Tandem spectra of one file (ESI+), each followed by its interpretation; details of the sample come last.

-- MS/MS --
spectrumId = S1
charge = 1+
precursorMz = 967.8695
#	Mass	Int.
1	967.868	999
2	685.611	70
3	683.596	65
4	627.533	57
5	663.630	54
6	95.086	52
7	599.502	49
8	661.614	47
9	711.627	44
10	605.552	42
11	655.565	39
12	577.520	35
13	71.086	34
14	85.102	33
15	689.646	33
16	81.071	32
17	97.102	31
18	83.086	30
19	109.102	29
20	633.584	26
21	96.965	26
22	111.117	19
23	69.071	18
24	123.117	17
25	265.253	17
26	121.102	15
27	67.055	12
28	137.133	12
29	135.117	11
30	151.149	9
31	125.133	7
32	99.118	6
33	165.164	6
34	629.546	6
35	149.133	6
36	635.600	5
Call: Best ion formula, uncertain: C61H116NaO6+. tR 1559 s. Collision energy 27.5.
Peak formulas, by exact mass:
67.055 = C5H7+
69.071 = C5H9+
71.086 = C5H11+
81.071 = C6H9+
83.086 = C6H11+
85.102 = C6H13+
95.086 = C7H11+
97.102 = C7H13+
99.118 = C7H15+
109.102 = C8H13+
111.117 = C8H15+
125.133 = C9H17+
137.133 = C10H17+
149.133 = C11H17+
151.149 = C11H19+
165.164 = C12H21+
265.253 = C18H33O+
599.502 = C37H68NaO4+
627.533 = C39H72NaO4+
655.565 = C41H76NaO4+
683.596 = C43H80NaO4+
685.611 = C43H82NaO4+
711.627 = C45H84NaO4+
967.868 = precursor

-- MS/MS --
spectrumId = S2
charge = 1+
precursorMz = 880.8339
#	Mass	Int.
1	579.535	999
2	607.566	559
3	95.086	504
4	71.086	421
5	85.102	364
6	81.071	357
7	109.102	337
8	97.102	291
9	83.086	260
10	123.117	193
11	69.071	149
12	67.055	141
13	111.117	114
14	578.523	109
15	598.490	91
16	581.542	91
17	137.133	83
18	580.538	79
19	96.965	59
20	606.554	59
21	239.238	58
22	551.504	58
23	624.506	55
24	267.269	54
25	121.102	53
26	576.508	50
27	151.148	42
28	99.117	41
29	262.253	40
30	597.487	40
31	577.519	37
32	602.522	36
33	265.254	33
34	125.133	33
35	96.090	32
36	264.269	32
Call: Lipid: TG 52:0 (C55H106O6, [M+NH4]+). tR 1560 s. Collision energy 27.5.
Peak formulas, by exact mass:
67.055 = C5H7+
69.071 = C5H9+
71.086 = C5H11+
81.071 = C6H9+
83.086 = C6H11+
85.102 = C6H13+
95.086 = C7H11+
97.102 = C7H13+
99.117 = C7H15+
109.102 = C8H13+
111.117 = C8H15+
137.133 = C10H17+
151.148 = C11H19+
239.238 = C16H31O+
267.269 = C18H35O+
551.504 = C35H67O4+
579.535 = C37H71O4+

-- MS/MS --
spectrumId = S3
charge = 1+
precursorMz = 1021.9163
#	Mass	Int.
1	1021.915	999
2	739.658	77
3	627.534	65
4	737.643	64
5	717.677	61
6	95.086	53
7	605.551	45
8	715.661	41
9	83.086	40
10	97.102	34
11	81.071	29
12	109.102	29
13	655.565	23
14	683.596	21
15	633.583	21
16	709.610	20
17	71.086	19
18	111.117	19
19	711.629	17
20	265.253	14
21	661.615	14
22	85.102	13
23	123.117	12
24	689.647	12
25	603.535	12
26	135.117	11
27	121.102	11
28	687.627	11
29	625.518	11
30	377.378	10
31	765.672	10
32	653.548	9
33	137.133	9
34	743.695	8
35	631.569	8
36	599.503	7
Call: Best ion formula, uncertain: C65H122NaO6+. tR 1562 s. Collision energy 27.5.
Peak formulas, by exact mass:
71.086 = C5H11+
81.071 = C6H9+
83.086 = C6H11+
85.102 = C6H13+
95.086 = C7H11+
97.102 = C7H13+
109.102 = C8H13+
111.117 = C8H15+
137.133 = C10H17+
265.253 = C18H33O+
377.378 = C24H50NaO+
599.503 = C37H68NaO4+
603.535 = C37H72NaO4+
625.518 = C39H70NaO4+
627.534 = C39H72NaO4+
655.565 = C41H76NaO4+
683.596 = C43H80NaO4+
711.629 = C45H84NaO4+
737.643 = C47H86NaO4+
739.658 = C47H88NaO4+
1021.915 = precursor

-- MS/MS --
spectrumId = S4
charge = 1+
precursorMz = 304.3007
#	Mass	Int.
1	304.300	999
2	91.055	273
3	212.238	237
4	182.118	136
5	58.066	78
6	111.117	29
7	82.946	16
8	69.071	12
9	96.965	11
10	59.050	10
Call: [M]+ of C21H38N: Benzododecinium, CCCCCCCCCCCC[N+](C)(C)Cc1ccccc1, or an isomer much like it. Class: Benzene and substituted derivatives. tR 1560 s. Collision energy 27.5.
Peak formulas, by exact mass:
58.066 = C3H8N+
69.071 = C5H9+
91.055 = C7H7+
111.117 = C8H15+
212.238 = C14H30N+ (loss of C7H8)
304.300 = precursor
Ranked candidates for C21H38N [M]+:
Benzododecinium, CCCCCCCCCCCC[N+](C)(C)Cc1ccccc1: 99%
not listed: 1%

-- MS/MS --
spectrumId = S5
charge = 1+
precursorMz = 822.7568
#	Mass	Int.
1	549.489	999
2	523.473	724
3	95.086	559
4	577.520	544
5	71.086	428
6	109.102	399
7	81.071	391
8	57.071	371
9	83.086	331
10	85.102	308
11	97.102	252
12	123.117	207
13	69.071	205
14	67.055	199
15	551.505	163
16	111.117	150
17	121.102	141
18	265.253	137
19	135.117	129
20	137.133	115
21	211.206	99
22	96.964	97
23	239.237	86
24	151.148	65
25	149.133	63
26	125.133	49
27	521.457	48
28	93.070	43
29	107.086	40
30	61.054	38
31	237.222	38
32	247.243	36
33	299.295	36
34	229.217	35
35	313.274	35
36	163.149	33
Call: [M+NH4]+ of TG 48:1, C51H96O6 (rule-based lipid annotation). Only the total of carbons and double bonds is known. tR 1561 s. Collision energy 27.5.
Peak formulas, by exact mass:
57.071 = C4H9+
67.055 = C5H7+
69.071 = C5H9+
71.086 = C5H11+
81.071 = C6H9+
83.086 = C6H11+
85.102 = C6H13+
93.070 = C7H9+
95.086 = C7H11+
97.102 = C7H13+
109.102 = C8H13+
111.117 = C8H15+
125.133 = C9H17+
137.133 = C10H17+
149.133 = C11H17+
151.148 = C11H19+
211.206 = C14H27O+
239.237 = C16H31O+
265.253 = C18H33O+
523.473 = C33H63O4+
549.489 = C35H65O4+
551.505 = C35H67O4+
577.520 = C37H69O4+

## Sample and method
Sample origin: Homo sapiens
Mass spectrometer: Thermo Q Exactive Orbitrap
Clinical group: healthy
Extract: hexane phase (neutral lipids)
Material: adipose tissue
Sample: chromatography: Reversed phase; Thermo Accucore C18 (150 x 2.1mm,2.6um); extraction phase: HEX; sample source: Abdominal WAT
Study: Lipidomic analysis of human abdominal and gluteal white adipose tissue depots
